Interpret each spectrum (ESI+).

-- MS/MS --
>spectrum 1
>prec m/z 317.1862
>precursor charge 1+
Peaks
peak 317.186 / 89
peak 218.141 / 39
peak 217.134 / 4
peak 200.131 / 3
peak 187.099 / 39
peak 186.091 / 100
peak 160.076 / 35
Likely formula C18H24N2O3 ([M+H]+, ion C18H25N2O3+). (p = 0.90). Collision energy 27.5.
Peak assignments: 160.076 = C10H10NO+ | 186.091 = C12H12NO+ | 187.099 = C12H13NO+• | 218.141 = C13H18N2O+• | 317.186 = precursor

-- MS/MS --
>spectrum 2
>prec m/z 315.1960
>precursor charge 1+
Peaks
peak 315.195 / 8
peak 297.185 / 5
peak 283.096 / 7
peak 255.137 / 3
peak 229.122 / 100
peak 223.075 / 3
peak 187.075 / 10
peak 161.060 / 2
The ion is C20H27O3+. (p = 0.99). Collision energy 27.5.
Peak assignments: 187.075 = C12H11O2+ | 229.122 = C15H17O2+ (C5H10O lost) | 297.185 = C20H25O2+ (H2O lost) | 315.195 = precursor

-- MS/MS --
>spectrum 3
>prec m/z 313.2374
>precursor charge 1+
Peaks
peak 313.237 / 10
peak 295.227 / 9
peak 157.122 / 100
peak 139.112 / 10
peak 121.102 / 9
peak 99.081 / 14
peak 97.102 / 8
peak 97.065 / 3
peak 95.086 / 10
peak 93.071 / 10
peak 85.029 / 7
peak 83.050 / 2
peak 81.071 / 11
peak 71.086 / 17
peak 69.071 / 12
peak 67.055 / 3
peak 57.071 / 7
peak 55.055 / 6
The ion is C18H33O4+. (p = 1.00). Collision energy 27.5.
Peak assignments: 55.055 = C4H7+ | 57.071 = C4H9+ | 69.071 = C5H9+ | 71.086 = C5H11+ | 81.071 = C6H9+ | 85.029 = C4H5O2+ | 93.071 = C7H9+ | 95.086 = C7H11+ | 97.102 = C7H13+ | 99.081 = C6H11O+ | 121.102 = C9H13+ | 139.112 = C9H15O+ | 157.122 = C9H17O2+ | 295.227 = C18H31O3+ (H2O lost) | 313.237 = precursor

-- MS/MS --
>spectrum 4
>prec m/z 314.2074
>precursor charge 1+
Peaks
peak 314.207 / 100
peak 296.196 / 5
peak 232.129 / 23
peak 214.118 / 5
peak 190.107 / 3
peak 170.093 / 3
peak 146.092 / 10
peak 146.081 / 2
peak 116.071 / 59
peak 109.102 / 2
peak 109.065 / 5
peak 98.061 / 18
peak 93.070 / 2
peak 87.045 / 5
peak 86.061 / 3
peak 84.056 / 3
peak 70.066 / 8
Likely formula C15H27N3O4 ([M+H]+, ion C15H28N3O4+). (p = 0.84). Collision energy 27.5.
Peak assignments: 70.066 = C4H8N+ | 84.056 = C3H6N3+ | 86.061 = C4H8NO+ | 87.045 = C4H7O2+ | 98.061 = C5H8NO+ | 109.065 = C7H9O+ | 109.102 = C8H13+ | 116.071 = C5H10NO2+ | 146.092 = C5H12N3O2+ | 170.093 = C7H12N3O2+ | 190.107 = C8H16NO4+ | 214.118 = C9H16N3O3+ | 232.129 = C9H18N3O4+ (C6H10 lost) | 296.196 = C15H26N3O3+ (H2O lost) | 314.207 = precursor

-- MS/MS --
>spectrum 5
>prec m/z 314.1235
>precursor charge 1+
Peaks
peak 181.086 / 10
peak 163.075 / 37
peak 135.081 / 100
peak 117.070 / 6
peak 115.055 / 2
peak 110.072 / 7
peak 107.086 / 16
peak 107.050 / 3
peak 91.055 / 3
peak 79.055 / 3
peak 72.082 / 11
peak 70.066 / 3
The ion is C14H20NO7+. Likely class: Carboxylic acids and derivatives. (p = 0.99). Collision energy 27.5.
Peak assignments: 72.082 = C4H10N+ | 107.086 = C8H11+ | 117.070 = C9H9+ | 135.081 = C9H11O+ | 163.075 = C10H11O2+ | 181.086 = C10H13O3+

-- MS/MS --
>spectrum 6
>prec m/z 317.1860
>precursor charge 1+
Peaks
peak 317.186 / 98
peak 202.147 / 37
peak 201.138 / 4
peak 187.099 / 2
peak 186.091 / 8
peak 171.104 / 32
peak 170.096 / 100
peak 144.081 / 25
Likely formula C18H24N2O3 ([M+H]+, ion C18H25N2O3+). (p = 0.73). Collision energy 27.5.
Peak assignments: 144.081 = C10H10N+ | 170.096 = C12H12N+ | 171.104 = C12H13N+• | 186.091 = C12H12NO+ | 201.138 = C13H17N2+ | 202.147 = C13H18N2+• | 317.186 = precursor

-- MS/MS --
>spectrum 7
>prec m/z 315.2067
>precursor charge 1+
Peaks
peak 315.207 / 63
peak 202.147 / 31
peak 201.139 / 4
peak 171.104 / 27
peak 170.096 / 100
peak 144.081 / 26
The ion is C19H27N2O2+. (p = 0.99). Collision energy 27.5.
Peak assignments: 144.081 = C10H10N+ | 170.096 = C12H12N+ | 171.104 = C12H13N+• | 202.147 = C13H18N2+• | 315.207 = precursor

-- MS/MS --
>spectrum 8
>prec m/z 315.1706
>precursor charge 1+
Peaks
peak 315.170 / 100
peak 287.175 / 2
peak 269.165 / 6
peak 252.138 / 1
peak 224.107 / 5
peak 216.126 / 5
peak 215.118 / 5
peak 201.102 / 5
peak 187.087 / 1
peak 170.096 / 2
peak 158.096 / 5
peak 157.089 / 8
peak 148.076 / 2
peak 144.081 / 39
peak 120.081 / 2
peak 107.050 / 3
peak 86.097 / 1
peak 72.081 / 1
Likely formula C18H22N2O3 ([M+H]+, ion C18H23N2O3+). (p = 0.72). Collision energy 27.5.
Peak assignments: 107.050 = C7H7O+ | 120.081 = C8H10N+ | 144.081 = C10H10N+ | 148.076 = C9H10NO+ | 157.089 = C11H11N+• | 158.096 = C11H12N+ | 170.096 = C12H12N+ | 201.102 = C12H13N2O+ | 215.118 = C13H15N2O+ | 216.126 = C13H16N2O+• | 224.107 = C15H14NO+ (C3H9NO2 lost) | 269.165 = C17H21N2O+ (CH2O2 lost) | 287.175 = C17H23N2O2+ (CO lost) | 315.170 = precursor

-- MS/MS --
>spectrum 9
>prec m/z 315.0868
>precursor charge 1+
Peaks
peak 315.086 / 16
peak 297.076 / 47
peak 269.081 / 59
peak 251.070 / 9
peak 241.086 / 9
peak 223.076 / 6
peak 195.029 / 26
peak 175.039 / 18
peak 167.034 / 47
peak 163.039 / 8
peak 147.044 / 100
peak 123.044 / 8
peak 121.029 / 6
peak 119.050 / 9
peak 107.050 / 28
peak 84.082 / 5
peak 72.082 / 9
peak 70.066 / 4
The ion is C17H15O6+. (p = 1.00). Collision energy 27.5.
Peak assignments: 107.050 = C7H7O+ | 119.050 = C8H7O+ | 121.029 = C7H5O2+ | 123.044 = C7H7O2+ | 147.044 = C9H7O2+ | 163.039 = C9H7O3+ | 167.034 = C8H7O4+ | 175.039 = C10H7O3+ | 195.029 = C9H7O5+ | 223.076 = C15H11O2+ (C2H4O4 lost) | 241.086 = C15H13O3+ (C2H2O3 lost) | 251.070 = C16H11O3+ (CH2O2 + H2O lost) | 269.081 = C16H13O4+ (CH2O2 lost) | 297.076 = C17H13O5+ (H2O lost) | 315.086 = precursor

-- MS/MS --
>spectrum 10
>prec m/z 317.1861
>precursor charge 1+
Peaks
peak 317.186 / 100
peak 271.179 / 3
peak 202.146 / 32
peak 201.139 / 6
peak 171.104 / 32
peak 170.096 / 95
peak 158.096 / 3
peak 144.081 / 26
Likely formula C18H24N2O3 ([M+H]+, ion C18H25N2O3+). (p = 0.73). Collision energy 27.5.
Peak assignments: 144.081 = C10H10N+ | 170.096 = C12H12N+ | 171.104 = C12H13N+• | 201.139 = C13H17N2+ | 202.146 = C13H18N2+• | 317.186 = precursor

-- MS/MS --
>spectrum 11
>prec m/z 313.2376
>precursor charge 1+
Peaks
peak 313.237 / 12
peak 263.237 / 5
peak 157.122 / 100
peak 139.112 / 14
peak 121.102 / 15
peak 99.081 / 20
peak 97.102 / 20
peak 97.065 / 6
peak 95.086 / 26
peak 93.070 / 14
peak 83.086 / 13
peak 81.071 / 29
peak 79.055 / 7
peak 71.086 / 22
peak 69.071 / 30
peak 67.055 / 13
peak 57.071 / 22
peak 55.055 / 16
The ion is C18H33O4+. (p = 1.00). Collision energy 27.5.
Peak assignments: 55.055 = C4H7+ | 57.071 = C4H9+ | 67.055 = C5H7+ | 69.071 = C5H9+ | 71.086 = C5H11+ | 79.055 = C6H7+ | 81.071 = C6H9+ | 83.086 = C6H11+ | 93.070 = C7H9+ | 95.086 = C7H11+ | 97.065 = C6H9O+ | 97.102 = C7H13+ | 99.081 = C6H11O+ | 121.102 = C9H13+ | 139.112 = C9H15O+ | 157.122 = C9H17O2+ | 313.237 = precursor

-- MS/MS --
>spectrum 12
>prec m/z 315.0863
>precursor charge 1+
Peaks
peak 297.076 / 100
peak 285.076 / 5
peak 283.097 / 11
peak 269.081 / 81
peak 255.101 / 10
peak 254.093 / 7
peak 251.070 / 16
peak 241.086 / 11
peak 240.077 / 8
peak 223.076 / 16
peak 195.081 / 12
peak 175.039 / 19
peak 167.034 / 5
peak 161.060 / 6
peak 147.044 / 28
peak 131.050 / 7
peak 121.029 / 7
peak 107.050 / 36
Likely formula C17H14O6 ([M+H]+, ion C17H15O6+). (p = 0.85). Collision energy 27.5.
Peak assignments: 107.050 = C7H7O+ | 121.029 = C7H5O2+ | 131.050 = C9H7O+ | 147.044 = C9H7O2+ | 161.060 = C10H9O2+ | 167.034 = C8H7O4+ | 175.039 = C10H7O3+ | 195.081 = C14H11O+ | 223.076 = C15H11O2+ (C2H4O4 lost) | 241.086 = C15H13O3+ (C2H2O3 lost) | 251.070 = C16H11O3+ (CH2O2 + H2O lost) | 269.081 = C16H13O4+ (CH2O2 lost) | 285.076 = C16H13O5+ (CH2O lost) | 297.076 = C17H13O5+ (H2O lost)
Chance of each structure for C17H14O6 [M+H]+: O=C(O)Cc1cc(O)cc2c1C(=O)CC(c1ccc(O)cc1)O2, p=0.18 | Involutin, O=C1C(c2ccc(O)c(O)c2)=C(O)C(O)C1c1ccc(O)cc1, p=0.07 | other, p=0.75

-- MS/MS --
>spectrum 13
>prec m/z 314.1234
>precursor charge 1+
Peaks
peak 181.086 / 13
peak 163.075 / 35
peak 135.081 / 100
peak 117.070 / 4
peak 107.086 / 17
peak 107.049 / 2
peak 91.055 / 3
The ion is C14H20NO7+. Likely class: Carboxylic acids and derivatives. (p = 0.99). Collision energy 27.5.
Peak assignments: 107.086 = C8H11+ | 135.081 = C9H11O+ | 163.075 = C10H11O2+ | 181.086 = C10H13O3+

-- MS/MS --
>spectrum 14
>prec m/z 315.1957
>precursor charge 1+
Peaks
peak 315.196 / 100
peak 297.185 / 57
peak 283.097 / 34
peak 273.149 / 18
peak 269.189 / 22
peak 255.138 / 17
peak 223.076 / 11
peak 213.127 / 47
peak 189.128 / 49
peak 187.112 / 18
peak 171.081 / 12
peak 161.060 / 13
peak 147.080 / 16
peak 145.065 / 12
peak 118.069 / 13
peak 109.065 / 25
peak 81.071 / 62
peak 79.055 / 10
The ion is C20H27O3+. (p = 1.00). Collision energy 27.5.
Peak assignments: 79.055 = C6H7+ | 81.071 = C6H9+ | 109.065 = C7H9O+ | 145.065 = C10H9O+ | 147.080 = C10H11O+ | 161.060 = C10H9O2+ | 171.081 = C12H11O+ | 187.112 = C13H15O+ | 189.128 = C13H17O+ | 213.127 = C15H17O+ | 255.138 = C17H19O2+ (C3H8O lost) | 273.149 = C17H21O3+ (C3H6 lost) | 297.185 = C20H25O2+ (H2O lost) | 315.196 = precursor

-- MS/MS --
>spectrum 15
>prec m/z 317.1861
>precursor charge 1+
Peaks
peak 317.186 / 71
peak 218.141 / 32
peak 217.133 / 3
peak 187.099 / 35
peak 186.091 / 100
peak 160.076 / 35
Likely formula C18H24N2O3 ([M+H]+, ion C18H25N2O3+). (p = 0.90). Collision energy 27.5.
Peak assignments: 160.076 = C10H10NO+ | 186.091 = C12H12NO+ | 187.099 = C12H13NO+• | 218.141 = C13H18N2O+• | 317.186 = precursor

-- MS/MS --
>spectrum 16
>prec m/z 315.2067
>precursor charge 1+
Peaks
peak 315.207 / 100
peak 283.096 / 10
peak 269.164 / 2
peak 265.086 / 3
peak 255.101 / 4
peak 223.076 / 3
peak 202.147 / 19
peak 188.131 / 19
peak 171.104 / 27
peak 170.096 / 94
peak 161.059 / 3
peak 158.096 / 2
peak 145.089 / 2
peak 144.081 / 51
The ion is C19H27N2O2+. (p = 0.99). Collision energy 27.5.
Peak assignments: 144.081 = C10H10N+ | 170.096 = C12H12N+ | 171.104 = C12H13N+• | 188.131 = C12H16N2+• | 202.147 = C13H18N2+• | 315.207 = precursor

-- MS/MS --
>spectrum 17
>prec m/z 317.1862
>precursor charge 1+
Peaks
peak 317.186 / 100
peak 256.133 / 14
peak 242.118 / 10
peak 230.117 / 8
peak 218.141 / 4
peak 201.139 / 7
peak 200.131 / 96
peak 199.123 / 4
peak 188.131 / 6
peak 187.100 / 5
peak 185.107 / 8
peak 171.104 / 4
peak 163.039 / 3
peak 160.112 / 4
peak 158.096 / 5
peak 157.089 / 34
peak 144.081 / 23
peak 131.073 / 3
Likely formula C18H24N2O3 ([M+H]+, ion C18H25N2O3+). Likely class: Indoles and derivatives. (p = 0.95). Collision energy 27.5.
Peak assignments: 144.081 = C10H10N+ | 157.089 = C11H11N+• | 158.096 = C11H12N+ | 185.107 = C12H13N2+ | 199.123 = C13H15N2+ | 200.131 = C13H16N2+• | 201.139 = C13H17N2+ | 230.117 = C14H16NO2+ (C4H9NO lost) | 242.118 = C15H16NO2+ (C3H9NO lost) | 256.133 = C16H18NO2+ (C2H7NO lost) | 317.186 = precursor
Chance of each structure for C18H24N2O3 [M+H]+: CC(=CCC12CCN(C)C1[N+](C)(CO)c1ccccc12)C(=O)[O-] (in silico), p=0.07 | CC(=CCC12c3ccccc3[N+](C)(C)C1N(C)CC2O)C(=O)[O-] (in silico), p=0.03 | other, p=0.90

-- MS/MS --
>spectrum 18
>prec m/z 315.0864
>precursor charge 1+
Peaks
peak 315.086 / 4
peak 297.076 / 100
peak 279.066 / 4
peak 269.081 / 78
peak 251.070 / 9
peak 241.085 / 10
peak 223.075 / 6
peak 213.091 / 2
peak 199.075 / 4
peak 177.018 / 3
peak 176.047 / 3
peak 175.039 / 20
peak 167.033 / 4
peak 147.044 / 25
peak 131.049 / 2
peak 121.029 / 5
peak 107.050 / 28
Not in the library, but it fragments like Asperochrin F (CC1OC(=O)c2c(ccc(O)c2O)C1O) offset by +104.0262 = +C7H4O. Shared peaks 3, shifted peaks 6. Likely C17H14O6, observed as [M+H]+. The link is tentative. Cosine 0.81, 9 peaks. Collision energy 27.5.
Peak assignments: 147.044 = C9H7O2+ | 175.039 = C10H7O3+ | 213.091 = C14H13O2+ | 223.075 = C15H11O2+ (C2H4O4 lost) | 241.085 = C15H13O3+ (C2H2O3 lost) | 251.070 = C16H11O3+ (CH2O2 + H2O lost) | 269.081 = C16H13O4+ (CH2O2 lost) | 279.066 = C17H11O4+ (2 H2O lost) | 297.076 = C17H13O5+ (H2O lost) | 315.086 = precursor

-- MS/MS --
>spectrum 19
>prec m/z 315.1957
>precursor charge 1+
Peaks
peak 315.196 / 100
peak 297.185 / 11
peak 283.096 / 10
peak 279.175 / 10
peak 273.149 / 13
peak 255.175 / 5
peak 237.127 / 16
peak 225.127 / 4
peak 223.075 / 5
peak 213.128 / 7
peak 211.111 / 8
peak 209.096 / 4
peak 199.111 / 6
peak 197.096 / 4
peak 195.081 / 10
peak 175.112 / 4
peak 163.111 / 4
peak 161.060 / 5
The ion is C20H27O3+. (p = 1.00). Collision energy 27.5.
Peak assignments: 161.060 = C10H9O2+ | 163.111 = C11H15O+ | 175.112 = C12H15O+ | 197.096 = C14H13O+ | 199.111 = C14H15O+ | 211.111 = C15H15O+ | 213.128 = C15H17O+ | 225.127 = C16H17O+ (C4H10O2 lost) | 237.127 = C17H17O+ (C3H10O2 lost) | 255.175 = C18H23O+ (C2H4O2 lost) | 273.149 = C17H21O3+ (C3H6 lost) | 279.175 = C20H23O+ (2 H2O lost) | 297.185 = C20H25O2+ (H2O lost) | 315.196 = precursor

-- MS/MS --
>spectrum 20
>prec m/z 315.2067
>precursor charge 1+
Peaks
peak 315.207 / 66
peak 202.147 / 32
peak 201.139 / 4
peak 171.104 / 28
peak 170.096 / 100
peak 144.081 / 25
The ion is C19H27N2O2+. (p = 0.99). Collision energy 27.5.
Peak assignments: 144.081 = C10H10N+ | 170.096 = C12H12N+ | 171.104 = C12H13N+• | 202.147 = C13H18N2+• | 315.207 = precursor

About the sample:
Species named by the depositors: Selaginella moellendorffii
Acquired on: Q Exactive
Dataset: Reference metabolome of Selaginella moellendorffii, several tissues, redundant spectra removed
